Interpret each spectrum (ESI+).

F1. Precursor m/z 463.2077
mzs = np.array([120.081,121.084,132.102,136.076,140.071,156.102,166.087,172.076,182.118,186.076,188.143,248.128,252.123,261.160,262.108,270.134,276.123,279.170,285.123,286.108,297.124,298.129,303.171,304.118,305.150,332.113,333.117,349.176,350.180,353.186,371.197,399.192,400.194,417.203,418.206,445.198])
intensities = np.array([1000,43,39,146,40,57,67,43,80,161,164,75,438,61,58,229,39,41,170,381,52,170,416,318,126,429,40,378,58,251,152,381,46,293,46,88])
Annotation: C23H31N2O8+; most likely C23H30N2O8 as [M+H]+. No structure assigned. Likely class: Carboxylic acids and derivatives. Eluted at 256 s.
Assigned peaks: 156.102: C8H14NO2+ | 166.087: C9H12NO2+ | 172.076: C11H10NO+ | 182.118: C10H16NO2+ | 186.076: C8H12NO4+ | 188.143: C13H18N+ | 248.128: C14H18NO3+ | 252.123: C13H18NO4+ | 261.160: C15H21N2O2+ | 262.108: C14H16NO4+ | 270.134: C13H20NO5+ | 279.170: C15H23N2O3+ | 285.123: C16H17N2O3+ | 286.108: C16H16NO4+ | 297.124: C17H17N2O3+ | 298.129: C14H20NO6+ | 303.171: C17H23N2O3+ | 304.118: C16H18NO5+ | 305.150: C16H21N2O4+ | 332.113: C17H18NO6+ | 349.176: C18H25N2O5+ | 353.186: C21H25N2O3+ | 371.197: C21H27N2O4+ (loss of C2H4O4) | 399.192: C22H27N2O5+ (loss of CH2O2 + H2O) | 417.203: C22H29N2O6+ (loss of CH2O2) | 445.198: C23H29N2O7+ (loss of H2O)

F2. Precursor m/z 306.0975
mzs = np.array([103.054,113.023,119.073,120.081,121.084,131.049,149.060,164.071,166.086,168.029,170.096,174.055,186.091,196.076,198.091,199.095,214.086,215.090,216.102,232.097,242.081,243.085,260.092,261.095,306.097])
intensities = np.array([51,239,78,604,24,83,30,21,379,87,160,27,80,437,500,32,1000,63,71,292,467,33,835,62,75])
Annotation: Composition C15H16NO6+; not identified further. Likely class: Carboxylic acids and derivatives. Eluted at 259 s.
Assigned peaks: 103.054: C8H7+ | 113.023: C5H5O3+ | 131.049: C9H7O+ | 166.086: C9H12NO2+ | 168.029: C7H6NO4+ | 170.096: C12H12N+ | 186.091: C12H12NO+ | 196.076: C13H10NO+ | 198.091: C13H12NO+ | 214.086: C13H12NO2+ (loss of C2H4O4) | 216.102: C13H14NO2+ (loss of C2H2O4) | 232.097: C13H14NO3+ (loss of C2H2O3) | 242.081: C14H12NO3+ (loss of CH2O2 + H2O) | 260.092: C14H14NO4+ (loss of CH2O2) | 306.097: C15H16NO6+ (precursor)

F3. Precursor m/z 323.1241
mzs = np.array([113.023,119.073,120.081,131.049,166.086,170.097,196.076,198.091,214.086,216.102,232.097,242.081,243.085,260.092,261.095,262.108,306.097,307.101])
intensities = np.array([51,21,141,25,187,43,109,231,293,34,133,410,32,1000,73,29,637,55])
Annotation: Composition C15H19N2O6+; not identified further. Likely class: Carboxylic acids and derivatives. Eluted at 259 s.
Assigned peaks: 113.023: C5H5O3+ | 166.086: C9H12NO2+ | 170.097: C12H12N+ | 196.076: C13H10NO+ | 198.091: C13H12NO+ | 214.086: C13H12NO2+ | 232.097: C13H14NO3+ (loss of C2H5NO3) | 242.081: C14H12NO3+ (loss of CH7NO3) | 260.092: C14H14NO4+ (loss of CH5NO2) | 306.097: C15H16NO6+ (loss of NH3)

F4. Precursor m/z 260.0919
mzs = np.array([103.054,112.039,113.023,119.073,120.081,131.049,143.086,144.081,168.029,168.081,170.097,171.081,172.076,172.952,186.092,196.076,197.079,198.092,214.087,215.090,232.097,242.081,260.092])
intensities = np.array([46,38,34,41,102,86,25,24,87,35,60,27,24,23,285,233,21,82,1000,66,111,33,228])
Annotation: Composition C14H14NO4+; not identified further. Likely class: Carboxylic acids and derivatives. Eluted at 259 s.
Assigned peaks: 103.054: C8H7+ | 131.049: C9H7O+ | 168.029: C7H6NO4+ (loss of C7H8) | 170.097: C12H12N+ (loss of C2H2O4) | 186.092: C12H12NO+ (loss of C2H2O3) | 196.076: C13H10NO+ (loss of CH2O2 + H2O) | 198.092: C13H12NO+ (loss of CH2O3) | 214.087: C13H12NO2+ (loss of CH2O2) | 232.097: C13H14NO3+ (loss of CO) | 260.092: C14H14NO4+ (precursor)

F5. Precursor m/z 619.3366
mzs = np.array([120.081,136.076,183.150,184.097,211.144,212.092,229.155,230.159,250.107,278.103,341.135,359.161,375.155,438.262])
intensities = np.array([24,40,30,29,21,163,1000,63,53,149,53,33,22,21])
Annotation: No annotation. Eluted at 260 s.

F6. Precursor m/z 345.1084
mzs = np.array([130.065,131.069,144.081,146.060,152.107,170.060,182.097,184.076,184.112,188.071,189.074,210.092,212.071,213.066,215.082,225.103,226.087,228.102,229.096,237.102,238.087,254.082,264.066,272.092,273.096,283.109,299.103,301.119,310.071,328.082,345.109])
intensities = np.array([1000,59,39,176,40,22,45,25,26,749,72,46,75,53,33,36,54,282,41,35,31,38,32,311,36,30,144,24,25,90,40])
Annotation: C17H17N2O6+; most likely C17H16N2O6 as [M+H]+. No structure assigned. Eluted at 261 s.
Assigned peaks: 130.065: C9H8N+ | 146.060: C9H8NO+ | 182.097: C13H12N+ | 188.071: C11H10NO2+ | 210.092: C14H12NO+ | 212.071: C13H10NO2+ | 213.066: C12H9N2O2+ | 226.087: C14H12NO2+ | 228.102: C14H14NO2+ | 272.092: C15H14NO4+ (loss of C2H3NO2) | 299.103: C16H15N2O4+ (loss of CH2O2) | 328.082: C17H14NO6+ (loss of NH3) | 345.109: C17H17N2O6+ (precursor)

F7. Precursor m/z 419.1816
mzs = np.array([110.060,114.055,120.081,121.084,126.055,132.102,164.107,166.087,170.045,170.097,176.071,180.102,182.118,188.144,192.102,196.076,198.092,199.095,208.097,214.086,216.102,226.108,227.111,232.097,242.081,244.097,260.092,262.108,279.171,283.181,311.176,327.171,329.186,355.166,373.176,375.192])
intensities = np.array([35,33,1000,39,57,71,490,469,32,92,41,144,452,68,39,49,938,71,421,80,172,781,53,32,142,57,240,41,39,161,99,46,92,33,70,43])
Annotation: C21H27N2O7+; most likely C21H26N2O7 as [M+H]+. No structure assigned. Likely class: Carboxylic acids and derivatives. Eluted at 263 s.
Assigned peaks: 126.055: C6H8NO2+ | 132.102: C6H14NO2+ | 164.107: C10H14NO+ | 166.087: C9H12NO2+ | 170.097: C12H12N+ | 176.071: C10H10NO2+ | 180.102: C10H14NO2+ | 182.118: C10H16NO2+ | 188.144: C13H18N+ | 196.076: C13H10NO+ | 198.092: C13H12NO+ | 208.097: C11H14NO3+ | 214.086: C13H12NO2+ | 216.102: C13H14NO2+ | 226.108: C11H16NO4+ | 242.081: C14H12NO3+ | 244.097: C14H14NO3+ | 260.092: C14H14NO4+ | 262.108: C14H16NO4+ | 283.181: C18H23N2O+ | 311.176: C19H23N2O2+ | 327.171: C19H23N2O3+ (loss of C2H4O4) | 329.186: C19H25N2O3+ (loss of C2H2O4) | 373.176: C20H25N2O5+ (loss of CH2O2) | 375.192: C20H27N2O5+ (loss of CO2)

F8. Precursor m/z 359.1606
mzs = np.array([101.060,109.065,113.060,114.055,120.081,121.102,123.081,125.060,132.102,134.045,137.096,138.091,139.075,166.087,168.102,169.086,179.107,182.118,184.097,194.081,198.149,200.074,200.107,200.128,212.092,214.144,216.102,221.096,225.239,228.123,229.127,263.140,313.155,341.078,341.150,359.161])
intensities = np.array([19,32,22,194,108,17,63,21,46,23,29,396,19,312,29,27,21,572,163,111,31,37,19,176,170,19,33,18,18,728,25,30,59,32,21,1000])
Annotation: Ion formula probably C19H23N2O5+. Eluted at 265 s.
Assigned peaks: 109.065: C7H9O+ | 114.055: C5H8NO2+ | 123.081: C8H11O+ | 132.102: C6H14NO2+ | 138.091: C8H12NO+ | 166.087: C9H12NO2+ | 168.102: C9H14NO2+ | 182.118: C10H16NO2+ | 184.097: C9H14NO3+ | 194.081: C10H12NO3+ | 200.128: C10H18NO3+ | 212.092: C10H14NO4+ | 216.102: C13H14NO2+ | 228.123: C11H18NO4+ | 263.140: C14H19N2O3+ (loss of C5H4O2) | 313.155: C18H21N2O3+ (loss of CH2O2) | 359.161: C19H23N2O5+ (precursor)

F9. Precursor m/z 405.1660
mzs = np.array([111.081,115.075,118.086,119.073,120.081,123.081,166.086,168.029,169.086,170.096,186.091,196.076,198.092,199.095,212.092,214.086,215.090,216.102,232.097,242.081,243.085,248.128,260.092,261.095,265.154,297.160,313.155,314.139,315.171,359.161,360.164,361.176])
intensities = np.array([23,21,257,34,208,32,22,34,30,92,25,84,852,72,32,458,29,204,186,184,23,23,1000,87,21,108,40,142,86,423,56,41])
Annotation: C20H25N2O7+; most likely C20H24N2O7 as [M+H]+. No structure assigned. Eluted at 268 s.
Assigned peaks: 118.086: C5H12NO2+ | 170.096: C12H12N+ | 196.076: C13H10NO+ | 198.092: C13H12NO+ | 214.086: C13H12NO2+ | 216.102: C13H14NO2+ | 232.097: C13H14NO3+ | 242.081: C14H12NO3+ | 260.092: C14H14NO4+ | 297.160: C18H21N2O2+ | 314.139: C18H20NO4+ (loss of C2H5NO3) | 315.171: C18H23N2O3+ (loss of C2H2O4) | 359.161: C19H23N2O5+ (loss of CH2O2) | 361.176: C19H25N2O5+ (loss of CO2)

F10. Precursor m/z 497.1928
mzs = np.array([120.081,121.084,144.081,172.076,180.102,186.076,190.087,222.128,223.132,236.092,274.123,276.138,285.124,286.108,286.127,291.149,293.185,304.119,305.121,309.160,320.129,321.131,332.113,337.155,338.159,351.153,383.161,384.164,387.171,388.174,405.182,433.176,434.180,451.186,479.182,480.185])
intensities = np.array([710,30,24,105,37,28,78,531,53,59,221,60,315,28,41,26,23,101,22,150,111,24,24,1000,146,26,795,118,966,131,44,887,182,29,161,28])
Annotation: C26H29N2O8+; most likely C26H28N2O8 as [M+H]+. No structure assigned. Likely class: Carboxylic acids and derivatives. Eluted at 269 s.
Assigned peaks: 172.076: C11H10NO+ | 190.087: C11H12NO2+ | 222.128: C16H16N+ | 236.092: C12H14NO4+ | 274.123: C19H16NO+ | 276.138: C19H18NO+ | 285.124: C16H17N2O3+ | 304.119: C16H18NO5+ | 309.160: C19H21N2O2+ | 320.129: C20H18NO3+ | 337.155: C20H21N2O3+ | 383.161: C21H23N2O5+ | 387.171: C24H23N2O3+ | 405.182: C24H25N2O4+ (loss of C2H4O4) | 433.176: C25H25N2O5+ (loss of CH2O2 + H2O) | 479.182: C26H27N2O7+ (loss of H2O)

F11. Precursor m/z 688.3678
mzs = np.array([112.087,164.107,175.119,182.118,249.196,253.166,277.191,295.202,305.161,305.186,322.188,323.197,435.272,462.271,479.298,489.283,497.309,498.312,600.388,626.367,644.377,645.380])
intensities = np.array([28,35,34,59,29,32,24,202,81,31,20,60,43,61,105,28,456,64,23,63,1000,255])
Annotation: Unassigned. Eluted at 272 s.

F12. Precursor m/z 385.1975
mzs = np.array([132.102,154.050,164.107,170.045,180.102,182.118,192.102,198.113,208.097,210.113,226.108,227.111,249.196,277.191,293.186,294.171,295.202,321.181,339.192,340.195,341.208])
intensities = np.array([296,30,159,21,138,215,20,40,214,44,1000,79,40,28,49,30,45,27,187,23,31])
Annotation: C18H29N2O7+; most likely C18H28N2O7 as [M+H]+. No structure assigned. Likely class: Carboxylic acids and derivatives. Eluted at 272 s.
Assigned peaks: 132.102: C6H14NO2+ | 164.107: C10H14NO+ | 180.102: C10H14NO2+ | 182.118: C10H16NO2+ | 198.113: C10H16NO3+ | 208.097: C11H14NO3+ | 210.113: C11H16NO3+ | 226.108: C11H16NO4+ | 293.186: C16H25N2O3+ (loss of C2H4O4) | 295.202: C16H27N2O3+ (loss of C2H2O4) | 339.192: C17H27N2O5+ (loss of CH2O2)

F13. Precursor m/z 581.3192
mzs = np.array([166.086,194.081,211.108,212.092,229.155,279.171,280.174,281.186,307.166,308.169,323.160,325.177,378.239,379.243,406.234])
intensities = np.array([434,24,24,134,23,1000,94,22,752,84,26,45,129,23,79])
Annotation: No annotation. Eluted at 273 s.

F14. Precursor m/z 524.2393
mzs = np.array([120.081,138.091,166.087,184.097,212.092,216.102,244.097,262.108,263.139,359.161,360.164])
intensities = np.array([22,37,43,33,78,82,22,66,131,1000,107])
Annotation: C28H34N3O7+; most likely C28H33N3O7 as [M+H]+. No structure assigned. Likely class: Carboxylic acids and derivatives. Eluted at 279 s.
Assigned peaks: 166.087: C9H12NO2+ | 212.092: C10H14NO4+ | 216.102: C13H14NO2+ | 262.108: C14H16NO4+ | 263.139: C14H19N2O3+ | 359.161: C19H23N2O5+

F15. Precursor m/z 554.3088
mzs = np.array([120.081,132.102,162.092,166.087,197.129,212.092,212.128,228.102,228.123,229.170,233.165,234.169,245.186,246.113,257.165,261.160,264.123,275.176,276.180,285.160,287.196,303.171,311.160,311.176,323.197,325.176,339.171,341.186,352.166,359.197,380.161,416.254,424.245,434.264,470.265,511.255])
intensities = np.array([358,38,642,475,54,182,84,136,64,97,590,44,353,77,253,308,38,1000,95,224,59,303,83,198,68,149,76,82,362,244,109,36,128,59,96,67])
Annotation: C27H44N3O9+; most likely C27H43N3O9 as [M+H]+. No structure assigned. Eluted at 280 s.
Assigned peaks: 162.092: C10H12NO+ | 166.087: C9H12NO2+ | 197.129: C10H17N2O2+ | 212.092: C10H14NO4+ | 212.128: C11H18NO3+ | 228.102: C14H14NO2+ | 228.123: C11H18NO4+ | 229.170: C15H21N2+ | 233.165: C14H21N2O+ | 245.186: C12H25N2O3+ | 246.113: C14H16NO3+ | 257.165: C16H21N2O+ | 261.160: C15H21N2O2+ | 275.176: C16H23N2O2+ | 285.160: C17H21N2O2+ | 287.196: C14H27N2O4+ | 303.171: C17H23N2O3+ | 311.160: C15H23N2O5+ | 323.197: C17H27N2O4+ | 325.176: C16H25N2O5+ | 359.197: C20H27N2O4+ | 424.245: C21H34N3O6+ | 434.264: C23H36N3O5+ | 470.265: C26H36N3O5+ (loss of CH8O4)

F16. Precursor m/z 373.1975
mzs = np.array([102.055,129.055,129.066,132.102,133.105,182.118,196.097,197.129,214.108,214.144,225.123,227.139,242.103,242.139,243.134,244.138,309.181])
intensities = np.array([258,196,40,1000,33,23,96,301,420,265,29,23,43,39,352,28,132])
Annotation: C17H29N2O7+; most likely C17H28N2O7 as [M+H]+. No structure assigned. Likely class: Carboxylic acids and derivatives. Eluted at 285 s.
Assigned peaks: 102.055: C4H8NO2+ | 129.055: C6H9O3+ | 132.102: C6H14NO2+ | 196.097: C10H14NO3+ | 197.129: C10H17N2O2+ | 214.108: C10H16NO4+ | 214.144: C11H20NO3+ | 242.103: C11H16NO5+ | 243.134: C11H19N2O4+ | 309.181: C16H25N2O4+ (loss of CH2O2 + H2O)

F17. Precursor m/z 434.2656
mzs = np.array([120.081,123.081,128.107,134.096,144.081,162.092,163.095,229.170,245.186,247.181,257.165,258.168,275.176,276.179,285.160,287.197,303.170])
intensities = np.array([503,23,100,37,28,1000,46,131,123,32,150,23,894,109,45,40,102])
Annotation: C23H36N3O5+; most likely C23H35N3O5 as [M+H]+. No structure assigned. Eluted at 292 s.
Assigned peaks: 128.107: C7H14NO+ | 162.092: C10H12NO+ | 229.170: C15H21N2+ | 245.186: C12H25N2O3+ | 257.165: C16H21N2O+ | 275.176: C16H23N2O2+ | 285.160: C17H21N2O2+ | 287.197: C14H27N2O4+ | 303.170: C17H23N2O3+

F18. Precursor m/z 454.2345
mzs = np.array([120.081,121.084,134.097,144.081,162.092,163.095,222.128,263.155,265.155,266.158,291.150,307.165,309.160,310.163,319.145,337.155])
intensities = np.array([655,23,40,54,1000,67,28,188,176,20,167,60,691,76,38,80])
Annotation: C25H32N3O5+; most likely C25H31N3O5 as [M+H]+. No structure assigned. Likely class: Carboxylic acids and derivatives. Eluted at 299 s.
Structure candidates for C25H31N3O5 [M+H]+, most likely first: 13% CC(C)C(NC(=O)C(Cc1ccccc1)NC(=O)C(Cc1ccccc1)NCC=O)C(=O)O (in silico) | 4% CC(=O)NC(Cc1ccccc1)C(=O)NC(Cc1ccccc1)C(=O)NC(C(=O)O)C(C)C (in silico) | 83% none of these
Assigned peaks: 134.097: C9H12N+ | 144.081: C10H10N+ | 162.092: C10H12NO+ | 263.155: C18H19N2+ | 265.155: C14H21N2O3+ | 291.150: C19H19N2O+ | 307.165: C16H23N2O4+ | 309.160: C19H21N2O2+ | 337.155: C20H21N2O3+

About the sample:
Sample origin: Methylibium sp. CF468
Mass spectrometer: Q Exactive
Preparation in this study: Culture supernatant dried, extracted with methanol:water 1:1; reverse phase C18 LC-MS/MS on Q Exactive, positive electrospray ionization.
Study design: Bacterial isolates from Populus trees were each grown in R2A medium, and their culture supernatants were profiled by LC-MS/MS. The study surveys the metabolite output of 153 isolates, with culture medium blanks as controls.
Extract: methanol-water (1:1)
Method: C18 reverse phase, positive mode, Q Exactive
Material: culture supernatant
Strain: Methylibium sp. CF468
Medium: R2A
Dataset: Populus trees 153 microbial isolates
MassIVE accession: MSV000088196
